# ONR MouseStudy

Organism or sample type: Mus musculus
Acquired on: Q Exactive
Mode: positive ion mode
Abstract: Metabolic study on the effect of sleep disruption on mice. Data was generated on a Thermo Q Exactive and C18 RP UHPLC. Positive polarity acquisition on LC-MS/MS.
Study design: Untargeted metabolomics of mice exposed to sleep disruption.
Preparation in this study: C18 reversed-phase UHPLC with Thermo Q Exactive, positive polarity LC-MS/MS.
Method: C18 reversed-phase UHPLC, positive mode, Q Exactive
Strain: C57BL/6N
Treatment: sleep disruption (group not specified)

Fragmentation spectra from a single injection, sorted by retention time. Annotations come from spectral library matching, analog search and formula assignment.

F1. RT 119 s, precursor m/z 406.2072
MZ 70.065 INT 8
MZ 72.081 INT 8
MZ 84.081 INT 9
MZ 85.029 INT 14 = C4H5O2+
MZ 85.065 INT 73 = C5H9O+
MZ 86.096 INT 9
MZ 129.102 INT 14
MZ 131.086 INT 27 = C10H11+
MZ 145.101 INT 15 = C11H13+
MZ 149.096 INT 26 = C10H13O+
MZ 163.112 INT 13 = C11H15O+
MZ 167.107 INT 26 = C10H15O2+
MZ 191.107 INT 59 = C12H15O2+
MZ 209.117 INT 76 = C12H17O3+
MZ 209.151 INT 10
MZ 210.121 INT 11
MZ 227.128 INT 100 = C12H19O4+
MZ 228.131 INT 15
Which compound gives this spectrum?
Ion formula C18H32NO9+; adduct and structure open. Class: Fatty Acyls. Estimated probability 1.00.

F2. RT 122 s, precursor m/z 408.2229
MZ 70.065 INT 9
MZ 72.081 INT 7
MZ 84.081 INT 5
MZ 85.028 INT 6 = C4H5O2+
MZ 86.096 INT 8
MZ 133.101 INT 33 = C10H13+
MZ 147.117 INT 6 = C11H15+
MZ 151.112 INT 30 = C10H15O+
MZ 155.070 INT 9 = C8H11O3+
MZ 175.111 INT 8 = C12H15O+
MZ 193.122 INT 35 = C12H17O2+
MZ 194.125 INT 5
MZ 211.133 INT 100 = C12H19O3+
MZ 212.136 INT 15
MZ 229.143 INT 21 = C12H21O4+
Identity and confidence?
Ion C18H34NO9+, likely [M+NH4]+ of C18H30O9; structure open. Class: Fatty Acyls. Estimated probability 0.98.
Candidates for C18H30O9 [M+NH4]+, with the chance of each: 11-hydroxy-9,10-dihydrojasmonic acid 11-glucoside, CC(CCCC1C(=O)CCC1CC(=O)O)OC1OC(CO)C(O)C(O)C1O (0.15); something else (0.85)

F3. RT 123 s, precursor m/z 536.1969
MZ 70.065 INT 23
MZ 72.081 INT 22
MZ 84.044 INT 11
MZ 86.097 INT 42
MZ 95.085 INT 28 = C7H11+
MZ 97.028 INT 12 = C5H5O2+
MZ 113.060 INT 12 = C6H9O2+
MZ 123.080 INT 16 = C8H11O+
MZ 127.039 INT 14
MZ 129.102 INT 11
MZ 149.096 INT 27 = C10H13O+
MZ 161.132 INT 14 = C12H17+
MZ 177.055 INT 51 = C10H9O3+
MZ 185.165 INT 15
MZ 189.127 INT 19 = C13H17O+
MZ 207.138 INT 100 = C13H19O2+
MZ 208.142 INT 14
MZ 339.107 INT 12 = C16H19O8+
Best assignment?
Ion formula C22H34NO14+; adduct and structure open. Estimated probability 0.99.

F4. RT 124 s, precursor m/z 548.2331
MZ 70.065 INT 69
MZ 72.081 INT 34
MZ 84.044 INT 28
MZ 84.081 INT 26
MZ 85.028 INT 32 = C4H5O2+
MZ 86.096 INT 59
MZ 102.055 INT 17
MZ 109.029 INT 19 = C6H5O2+
MZ 110.071 INT 21
MZ 120.081 INT 18
MZ 127.039 INT 37
MZ 129.102 INT 29
MZ 161.096 INT 22 = C11H13O+
MZ 165.091 INT 18 = C10H13O2+
MZ 201.126 INT 16
MZ 247.132 INT 88 = C15H19O3+
MZ 265.143 INT 100 = C15H21O4+
MZ 266.147 INT 17
Annotation?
Ion formula C24H38NO13+; adduct and structure open. Estimated probability 0.99.

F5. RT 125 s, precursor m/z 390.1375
MZ 85.028 INT 4 = C4H5O2+
MZ 105.033 INT 100 = C7H5O+
MZ 106.037 INT 7
MZ 123.044 INT 4 = C7H7O2+
MZ 141.018 INT 11 = C6H5O4+
MZ 149.023 INT 4 = C8H5O3+
MZ 179.070 INT 66 = C10H11O3+
MZ 180.074 INT 7
MZ 197.081 INT 43 = C10H13O4+
MZ 198.084 INT 5
MZ 228.063 INT 13 = C10H12O6+•
Best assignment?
Ion C16H24NO10+, likely [M+NH4]+ of C16H20O10; structure open. Class: Organooxygen compounds. Estimated probability 0.97.
Candidates for C16H20O10 [M+NH4]+, with the chance of each: O=C(OCC(O)COC1OC(C(=O)O)C(O)C(O)C1O)c1ccccc1 (0.30); O=C(OCC(CO)OC1OC(C(=O)O)C(O)C(O)C1O)c1ccccc1 (in silico) (0.09); something else (0.61)

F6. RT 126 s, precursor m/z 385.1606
MZ 85.028 INT 4 = C4H5O2+
MZ 118.065 INT 6 = C8H8N+
MZ 130.065 INT 7
MZ 146.060 INT 6 = C9H8NO+
MZ 160.076 INT 26 = C10H10NO+
MZ 188.070 INT 28 = C11H10NO2+
MZ 206.081 INT 100 = C11H12NO3+
MZ 207.085 INT 12
What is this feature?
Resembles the [M+NH4]+ spectrum of Cnidioside A (O=C(O)CCc1cc2ccoc2cc1OC1OC(CO)C(O)C(O)C1O, m/z 386.1446); the precursor differs by +HN -O. That gives C17H21NO8 ([M+NH4]+). The link is tentative.

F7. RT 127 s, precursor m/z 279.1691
MZ 69.034 INT 4 = C4H5O+
MZ 69.070 INT 6 = C5H9+
MZ 70.065 INT 4 = C4H8N+
MZ 72.081 INT 4 = C4H10N+
MZ 86.097 INT 100 = C5H12N+
MZ 87.100 INT 7
MZ 97.028 INT 4 = C5H5O2+
MZ 120.081 INT 12 = C8H10N+
MZ 147.044 INT 11 = C9H7O2+
MZ 166.087 INT 7 = C9H12NO2+
MZ 262.088 INT 6
MZ 279.169 INT 9 = C15H23N2O3+ (precursor)
What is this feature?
Ion C15H23N2O3+, likely [M+H]+ of C15H22N2O3; structure open. Estimated probability 0.93.
Candidates for C15H22N2O3 [M+H]+, with the chance of each: H-Ile-Phe, CCC(C)C(N)C(=O)NC(Cc1ccccc1)C(=O)O (0.21); H-Leu-Phe-OH, CC(C)CC(N)C(=O)NC(Cc1ccccc1)C(=O)O (0.08); something else (0.71)

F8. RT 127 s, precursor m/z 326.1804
MZ 55.055 INT 4 = C4H7+
MZ 61.029 INT 7 = C2H5O2+
MZ 69.034 INT 8 = C4H5O+
MZ 83.086 INT 30 = C6H11+
MZ 85.029 INT 100 = C4H5O2+
MZ 86.032 INT 4
MZ 91.039 INT 8 = C3H7O3+
MZ 97.028 INT 24 = C5H5O2+
MZ 99.044 INT 5 = C5H7O2+
MZ 101.096 INT 25 = C6H13O+
MZ 109.028 INT 7 = C6H5O2+
MZ 127.039 INT 33
MZ 145.050 INT 51 = C6H9O4+
MZ 147.102 INT 4 = C7H15O3+
MZ 163.060 INT 7 = C6H11O5+
Which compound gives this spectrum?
Ion C13H28NO8+, likely [M+NH4]+ of C13H24O8; structure open. Class: Fatty Acyls. Estimated probability 0.97.

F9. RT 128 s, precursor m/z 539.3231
MZ 84.081 INT 11 = C5H10N+
MZ 98.096 INT 14 = C6H12N+
MZ 112.112 INT 65 = C7H14N+
MZ 129.139 INT 87 = C7H17N2+
MZ 147.044 INT 68 = C9H7O2+
MZ 151.075 INT 14 = C9H11O2+
MZ 155.118 INT 18 = C8H15N2O+
MZ 191.070 INT 83 = C11H11O3+
MZ 204.102 INT 25 = C12H14NO2+
MZ 209.153 INT 10 = C13H21O2+
MZ 247.144 INT 19 = C14H19N2O2+
MZ 248.128 INT 48 = C14H18NO3+
MZ 275.175 INT 11 = C16H23N2O2+
MZ 319.201 INT 29 = C18H27N2O3+
MZ 360.228 INT 9 = C20H30N3O3+
MZ 375.238 INT 15 = C20H31N4O3+
MZ 393.286 INT 10 = C21H37N4O3+
MZ 539.323 INT 100 = C30H43N4O5+ (precursor)
Which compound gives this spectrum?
Ion C30H43N4O5+, likely [M+H]+ of C30H42N4O5; structure open. Estimated probability 0.97.
Candidates for C30H42N4O5 [M+H]+, with the chance of each: COc1ccc(C=CC(=O)N2CCCCNCCCNC(c3ccc(O)cc3)CC(=O)NCCC2)cc1OC (in silico) (0.13); something else (0.87)

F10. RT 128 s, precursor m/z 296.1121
MZ 85.028 INT 24 = C4H5O2+
MZ 120.081 INT 100 = C8H10N+
MZ 121.084 INT 9
MZ 131.034 INT 4 = C5H7O4+
MZ 166.086 INT 43 = C9H12NO2+
MZ 167.090 INT 4
MZ 250.107 INT 6 = C13H16NO4+ (loss of CH2O2)
What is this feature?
Ion C14H18NO6+, likely [M+H]+ of C14H17NO6; structure open. Class: Carboxylic acids and derivatives. Estimated probability 0.99.
Candidates for C14H17NO6 [M+H]+, with the chance of each: O=C(CCC(O)C(=O)O)NC(Cc1ccccc1)C(=O)O (in silico) (0.20); 2-[[(1R)-1-carboxy-2-phenylethyl]amino]pentanedioic acid, O=C(O)CCC(NC(Cc1ccccc1)C(=O)O)C(=O)O (0.03); something else (0.77)

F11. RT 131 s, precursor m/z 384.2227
MZ 67.055 INT 8 = C5H7+
MZ 70.065 INT 5
MZ 72.081 INT 4
MZ 81.070 INT 22 = C6H9+
MZ 85.028 INT 6 = C4H5O2+
MZ 86.097 INT 8
MZ 123.117 INT 68 = C9H15+
MZ 124.120 INT 7
MZ 141.127 INT 100 = C9H17O+
MZ 142.131 INT 9
MZ 187.133 INT 40 = C10H19O3+
MZ 188.136 INT 5
MZ 205.143 INT 5 = C10H21O4+
Identity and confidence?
Ion C16H34NO9+, likely [M+NH4]+ of C16H30O9; structure open. Estimated probability 0.99.

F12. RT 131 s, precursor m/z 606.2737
MZ 70.065 INT 16
MZ 84.045 INT 6
MZ 84.081 INT 7
MZ 85.028 INT 50 = C4H5O2+
MZ 86.097 INT 8
MZ 97.028 INT 14 = C5H5O2+
MZ 99.044 INT 10 = C5H7O2+
MZ 103.039 INT 66 = C4H7O3+
MZ 109.028 INT 11 = C6H5O2+
MZ 127.039 INT 100
MZ 129.102 INT 7
MZ 145.049 INT 60 = C6H9O4+
MZ 163.060 INT 54 = C6H11O5+
MZ 187.060 INT 6 = C8H11O5+
MZ 247.133 INT 24 = C15H19O3+
MZ 265.143 INT 16 = C15H21O4+
MZ 271.081 INT 6 = C12H15O7+
MZ 307.101 INT 10 = C12H19O9+
What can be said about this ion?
Ion C27H44NO14+, likely [M+NH4]+ of C27H40O14; structure open. Class: Saccharolipids. Estimated probability 0.99.
Candidates for C27H40O14 [M+NH4]+, with the chance of each: CC(=CC=CC1(O)C2(C)COC1(C)CC(OC1OC(COC(=O)CC(C)(O)CC(=O)O)C(O)C(O)C1O)C2)C(=O)O (0.16); CC(C=CC1(O)C2(C)COC1(C)CC(OC1OC(COC(=O)CC(C)(O)CC(=O)O)C(O)C(O)C1O)C2)=CC(=O)O (in silico) (0.06); something else (0.78)

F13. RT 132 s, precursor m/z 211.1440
MZ 70.065 INT 33 = C4H8N+
MZ 86.097 INT 59 = C5H12N+
MZ 87.100 INT 4
MZ 91.054 INT 52
MZ 92.058 INT 4
MZ 98.060 INT 17 = C5H8NO+
MZ 114.091 INT 3 = C6H12NO+ (loss of C5H7NO)
MZ 138.128 INT 3 = C9H16N+ (loss of C2H3NO2)
MZ 167.070 INT 5
MZ 183.149 INT 8 = C10H19N2O+ (loss of CO)
MZ 193.086 INT 4
MZ 211.144 INT 100 = C11H19N2O2+ (precursor)
What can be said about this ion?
Tentative: Cyclo(proline-leucine) (C11H18N2O2, [M+H]+), CC(C)CC1NC(=O)C2CCCN2C1=O, or a close isomer. (Organic acids and derivatives > Carboxylic acids and derivatives)

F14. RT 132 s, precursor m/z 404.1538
MZ 91.054 INT 81 = C7H7+
MZ 92.058 INT 6
MZ 137.060 INT 14 = C8H9O2+
MZ 141.018 INT 9 = C6H5O4+
MZ 193.086 INT 100 = C11H13O3+
MZ 194.089 INT 12
MZ 211.096 INT 24 = C11H15O4+
What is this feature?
Ion C17H26NO10+, likely [M+NH4]+ of C17H22O10; structure open. Estimated probability 0.99.
Candidates for C17H22O10 [M+NH4]+, with the chance of each: O=C(Cc1ccccc1)OCC(CO)OC1OC(C(=O)O)C(O)C(O)C1O (in silico) (0.07); O=C(Cc1ccccc1)OCC(O)COC1OC(C(=O)O)C(O)C(O)C1O (in silico) (0.04); something else (0.89)

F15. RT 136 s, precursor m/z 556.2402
MZ 70.065 INT 74
MZ 72.081 INT 34
MZ 84.045 INT 28
MZ 84.081 INT 30
MZ 86.096 INT 44
MZ 119.049 INT 36 = C8H7O+
MZ 129.102 INT 32
MZ 137.060 INT 100 = C8H9O2+
MZ 145.028 INT 30 = C9H5O2+
MZ 151.076 INT 32 = C9H11O2+
MZ 161.060 INT 38 = C10H9O2+
MZ 161.096 INT 31 = C11H13O+
MZ 163.075 INT 31 = C10H11O2+
MZ 165.091 INT 51 = C10H13O2+
MZ 175.076 INT 36 = C11H11O2+
MZ 177.055 INT 85 = C10H9O3+
MZ 178.058 INT 62
MZ 207.102 INT 42 = C12H15O3+
Identity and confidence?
Ion formula C26H38NO12+; adduct and structure open. Estimated probability 0.99.

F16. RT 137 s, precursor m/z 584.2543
MZ 107.049 INT 9 = C7H7O+
MZ 109.101 INT 6 = C8H13+
MZ 137.096 INT 36 = C9H13O+
MZ 143.085 INT 5 = C11H11+
MZ 147.080 INT 13 = C10H11O+
MZ 161.096 INT 75 = C11H13O+
MZ 162.099 INT 8
MZ 165.091 INT 100 = C10H13O2+
MZ 166.094 INT 10
MZ 177.055 INT 12 = C10H9O3+
MZ 179.107 INT 6 = C11H15O2+
MZ 189.091 INT 15 = C12H13O2+
MZ 207.102 INT 85 = C12H15O3+
MZ 208.105 INT 10
MZ 225.112 INT 44 = C12H17O4+
MZ 226.115 INT 5
MZ 369.154 INT 5
MZ 387.165 INT 21 = C18H27O9+
Which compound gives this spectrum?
Ion C24H42NO15+, likely [M+NH4]+ of C24H38O15; structure open. Estimated probability 0.98.

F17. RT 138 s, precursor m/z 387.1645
MZ 85.029 INT 10 = C4H5O2+
MZ 97.028 INT 8 = C5H5O2+
MZ 107.049 INT 14 = C7H7O+
MZ 109.101 INT 17 = C8H13+
MZ 133.101 INT 9 = C10H13+
MZ 137.096 INT 59 = C9H13O+
MZ 143.086 INT 9 = C11H11+
MZ 147.080 INT 17 = C10H11O+
MZ 161.096 INT 100 = C11H13O+
MZ 162.099 INT 10
MZ 163.112 INT 11 = C11H15O+
MZ 165.091 INT 86 = C10H13O2+
MZ 166.095 INT 9
MZ 179.107 INT 12 = C11H15O2+
MZ 181.122 INT 10 = C11H17O2+
MZ 189.091 INT 14 = C12H13O2+
MZ 207.102 INT 28 = C12H15O3+
MZ 225.112 INT 8 = C12H17O4+
Best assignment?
Ion formula C18H27O9+; adduct and structure open. Estimated probability 1.00.

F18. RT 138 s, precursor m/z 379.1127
MZ 86.096 INT 12 = C5H12N+
MZ 129.018 INT 7 = C5H5O4+
MZ 130.065 INT 100 = C9H8N+
MZ 131.069 INT 9
MZ 132.081 INT 20 = C9H10N+
MZ 146.060 INT 9 = C9H8NO+
MZ 159.092 INT 68 = C10H11N2+
MZ 170.060 INT 10 = C11H8NO+
MZ 188.070 INT 47 = C11H10NO2+
MZ 251.080 INT 7 = C15H11N2O2+
MZ 253.097 INT 10 = C15H13N2O2+
MZ 279.076 INT 22 = C16H11N2O3+
MZ 297.086 INT 25 = C16H13N2O4+ (loss of CH6O4)
MZ 307.070 INT 20 = C17H11N2O4+ (loss of H8O4)
MZ 315.097 INT 31 = C16H15N2O5+ (loss of CH2O2 + H2O)
MZ 333.108 INT 95 = C16H17N2O6+ (loss of CH2O2)
MZ 334.111 INT 24
MZ 343.092 INT 13 = C17H15N2O6+ (loss of 2 H2O)
Identity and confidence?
Ion C17H19N2O8+, likely [M+H]+ of C17H18N2O8; structure open. Class: Carboxylic acids and derivatives. Estimated probability 0.98.
Candidates for C17H18N2O8 [M+H]+, with the chance of each: NC(Cc1c[nH]c2ccccc12)C(=O)OC(=O)CC(O)(CC(=O)O)C(=O)O (0.07); O=C(O)CC(O)(CC(=O)O)C(=O)NC(Cc1c[nH]c2ccccc12)C(=O)O (in silico) (0.06); O=C(O)CC(O)(CC(=O)NC(Cc1c[nH]c2ccccc12)C(=O)O)C(=O)O (in silico) (0.04); something else (0.83)

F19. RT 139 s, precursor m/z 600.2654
MZ 70.065 INT 10
MZ 72.081 INT 5
MZ 84.081 INT 4
MZ 86.096 INT 8
MZ 177.055 INT 7 = C10H9O3+
MZ 181.049 INT 5 = C9H9O4+
MZ 187.075 INT 4 = C12H11O2+
MZ 249.112 INT 100 = C14H17O4+
MZ 250.115 INT 15
Annotation?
Ion formula C28H42NO13+; adduct and structure open. Class: Lignan glycosides. Estimated probability 0.99.

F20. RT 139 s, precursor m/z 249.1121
MZ 69.034 INT 8 = C4H5O+
MZ 85.028 INT 11 = C4H5O2+
MZ 95.086 INT 6 = C7H11+
MZ 107.049 INT 7 = C7H7O+
MZ 120.081 INT 10
MZ 127.039 INT 5
MZ 129.070 INT 8 = C10H9+
MZ 131.086 INT 11 = C10H11+
MZ 147.045 INT 5 = C9H7O2+
MZ 157.065 INT 5 = C11H9O+ (loss of C3H8O3)
MZ 159.081 INT 22 = C11H11O+ (loss of C3H6O3)
MZ 161.096 INT 7 = C11H13O+ (loss of C3H4O3)
MZ 171.080 INT 5 = C12H11O+ (loss of C2H6O3)
MZ 186.091 INT 8
MZ 187.075 INT 19 = C12H11O2+ (loss of C2H6O2)
MZ 189.091 INT 11 = C12H13O2+ (loss of C2H4O2)
MZ 204.078 INT 10 = C12H12O3+•
MZ 249.112 INT 100 = C14H17O4+ (precursor)
What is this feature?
Level 4: C14H17O4+. Possibly an in-source product of F19.

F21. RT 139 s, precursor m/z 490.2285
MZ 70.065 INT 17
MZ 72.081 INT 11
MZ 85.028 INT 31 = C4H5O2+
MZ 86.096 INT 21
MZ 105.070 INT 17 = C8H9+
MZ 109.065 INT 14 = C7H9O+
MZ 119.085 INT 17 = C9H11+
MZ 121.101 INT 12 = C9H13+
MZ 123.117 INT 45 = C9H15+
MZ 127.039 INT 11
MZ 145.101 INT 12 = C11H13+
MZ 147.117 INT 73 = C11H15+
MZ 148.120 INT 10
MZ 189.127 INT 86 = C13H17O+
MZ 190.131 INT 14
MZ 207.138 INT 100 = C13H19O2+
MZ 208.141 INT 17
MZ 225.148 INT 21 = C13H21O3+
Best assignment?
Ion formula C22H36NO11+; adduct and structure open. Estimated probability 0.98.

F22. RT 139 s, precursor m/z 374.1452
MZ 69.034 INT 12 = C4H5O+
MZ 70.065 INT 6
MZ 72.081 INT 6
MZ 81.034 INT 8 = C5H5O+
MZ 85.028 INT 59 = C4H5O2+
MZ 86.097 INT 25
MZ 87.008 INT 17 = C3H3O3+
MZ 91.054 INT 100 = C7H7+
MZ 92.058 INT 7
MZ 97.028 INT 22 = C5H5O2+
MZ 99.044 INT 9 = C5H7O2+
MZ 105.018 INT 48 = C3H5O4+
MZ 109.028 INT 21 = C6H5O2+
MZ 127.039 INT 61
MZ 145.049 INT 22 = C6H9O4+
MZ 159.029 INT 11 = C6H7O5+
MZ 181.049 INT 14 = C9H9O4+
MZ 231.050 INT 13 = C9H11O7+
Which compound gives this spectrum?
Ion formula C16H24NO9+; adduct and structure open. Class: Organooxygen compounds. Estimated probability 1.00.

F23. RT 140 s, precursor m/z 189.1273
MZ 73.029 INT 6
MZ 86.096 INT 5
MZ 105.070 INT 6 = C8H9+ (loss of C5H8O)
MZ 119.085 INT 11 = C9H11+ (loss of C4H6O)
MZ 121.966 INT 5
MZ 130.025 INT 5
MZ 143.085 INT 5 = C11H11+ (loss of C2H6O)
MZ 145.101 INT 19 = C11H13+ (loss of C2H4O)
MZ 147.080 INT 5 = C10H11O+ (loss of C3H6)
MZ 147.117 INT 16 = C11H15+ (loss of C2H2O)
MZ 156.093 INT 20 = C12H12+•
MZ 159.117 INT 12 = C12H15+ (loss of CH2O)
MZ 160.076 INT 5
MZ 170.118 INT 8
MZ 171.117 INT 52 = C13H15+ (loss of H2O)
MZ 172.120 INT 8
MZ 174.104 INT 5 = C12H14O+•
MZ 189.127 INT 100 = C13H17O+ (precursor)
Identity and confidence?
Ion formula C13H17O+; adduct and structure open. Estimated probability 1.00.

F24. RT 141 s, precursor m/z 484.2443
MZ 72.081 INT 26
MZ 86.097 INT 8
MZ 145.028 INT 25
MZ 163.039 INT 27 = C9H7O3+
MZ 177.055 INT 100 = C10H9O3+
MZ 178.058 INT 10
MZ 220.097 INT 75 = C12H14NO3+
MZ 221.100 INT 9
MZ 234.112 INT 11
MZ 237.123 INT 7
MZ 248.128 INT 6 = C14H18NO3+
MZ 290.186 INT 7
MZ 291.169 INT 13
MZ 305.185 INT 6
MZ 308.196 INT 46 = C16H26N3O3+
MZ 309.199 INT 9
MZ 322.212 INT 23 = C17H28N3O3+
MZ 484.244 INT 44 = C26H34N3O6+ (precursor)
What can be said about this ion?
[M+H]+ of C26H33N3O6. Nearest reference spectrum Caffeoyl,feruloyl-spermidine, COc1cc(C=CC(=O)NCCCCNCCCNC(=O)C=Cc2ccc(O)c(O)c2)ccc1O; the fit is partial, so an isomer is as likely.

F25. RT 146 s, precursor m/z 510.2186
MZ 70.065 INT 16
MZ 72.081 INT 12
MZ 84.081 INT 8
MZ 86.097 INT 17
MZ 107.049 INT 9 = C7H7O+
MZ 109.101 INT 7 = C8H13+
MZ 129.102 INT 8
MZ 137.096 INT 38 = C9H13O+
MZ 147.081 INT 12 = C10H11O+
MZ 161.096 INT 77 = C11H13O+
MZ 162.099 INT 8
MZ 165.091 INT 100 = C10H13O2+
MZ 166.095 INT 11
MZ 189.091 INT 28 = C12H13O2+
MZ 207.102 INT 87 = C12H15O3+
MZ 208.105 INT 12
MZ 225.112 INT 37 = C12H17O4+
MZ 281.138 INT 9 = C15H21O5+
Annotation?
Ion C21H36NO13+, likely [M+NH4]+ of C21H32O13; structure open. Estimated probability 0.97.

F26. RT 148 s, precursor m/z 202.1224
MZ 174.091 INT 26 = C11H12NO+ (loss of C2H4)
MZ 175.095 INT 3
MZ 202.122 INT 100 = C13H16NO+ (precursor)
What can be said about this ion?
Ion formula C13H16NO+; adduct and structure open. Class: Quinolines and derivatives. Estimated probability 0.99.
Candidates for C13H15NO [M+H]+, with the chance of each: 6-ethoxy-2,4-dimethylquinoline, CCOc1ccc2nc(C)cc(C)c2c1 (0.26); something else (0.74)

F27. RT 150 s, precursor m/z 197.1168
MZ 83.049 INT 4 = C5H7O+
MZ 93.070 INT 11 = C7H9+
MZ 105.070 INT 4 = C8H9+ (loss of C3H8O3)
MZ 107.085 INT 35 = C8H11+ (loss of C3H6O3)
MZ 109.101 INT 4 = C8H13+ (loss of C3H4O3)
MZ 113.060 INT 10 = C6H9O2+ (loss of C5H8O)
MZ 133.101 INT 32 = C10H13+ (loss of CH2O2 + H2O)
MZ 135.117 INT 56 = C10H15+ (loss of CH2O3)
MZ 136.120 INT 6
MZ 137.096 INT 9 = C9H13O+ (loss of C2H4O2)
MZ 151.112 INT 6 = C10H15O+ (loss of CH2O2)
MZ 161.096 INT 27 = C11H13O+ (loss of 2 H2O)
MZ 179.107 INT 100 = C11H15O2+ (loss of H2O)
MZ 180.110 INT 14
MZ 197.117 INT 100 = C11H17O3+ (precursor)
What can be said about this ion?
[M+H]+ of Loliolide (C11H16O3); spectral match. CC1(C)CC(O)CC2(C)OC(=O)C=C12. Compound class: Organoheterocyclic compounds / Benzofurans.

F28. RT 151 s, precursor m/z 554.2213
MZ 70.065 INT 6
MZ 85.028 INT 8 = C4H5O2+
MZ 86.097 INT 5
MZ 118.086 INT 12
MZ 151.039 INT 11 = C8H7O3+
MZ 174.067 INT 7
MZ 175.075 INT 4 = C11H11O2+
MZ 177.054 INT 6 = C10H9O3+
MZ 187.075 INT 8 = C12H11O2+
MZ 189.091 INT 21 = C12H13O2+
MZ 215.070 INT 8 = C13H11O3+
MZ 233.081 INT 100 = C13H13O4+
MZ 234.084 INT 13
MZ 251.091 INT 10 = C13H15O5+
What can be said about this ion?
Ion formula C26H36NO12+; adduct and structure open. Class: Lignan glycosides. Estimated probability 0.99.

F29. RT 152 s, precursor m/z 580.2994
MZ 69.034 INT 20 = C4H5O+
MZ 70.065 INT 40
MZ 72.081 INT 21
MZ 84.081 INT 18
MZ 85.028 INT 29 = C4H5O2+
MZ 86.096 INT 39
MZ 97.028 INT 41 = C5H5O2+
MZ 109.028 INT 20 = C6H5O2+
MZ 109.101 INT 23 = C8H13+
MZ 121.101 INT 18 = C9H13+
MZ 127.039 INT 35
MZ 133.101 INT 26 = C10H13+
MZ 167.143 INT 22 = C11H19O+
MZ 173.132 INT 23 = C13H17+
MZ 187.060 INT 18 = C8H11O5+
MZ 191.143 INT 26 = C13H19O+
MZ 205.070 INT 27 = C8H13O6+
MZ 209.153 INT 100 = C13H21O2+
Best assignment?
Ion formula C26H46NO13+; adduct and structure open. Estimated probability 1.00.
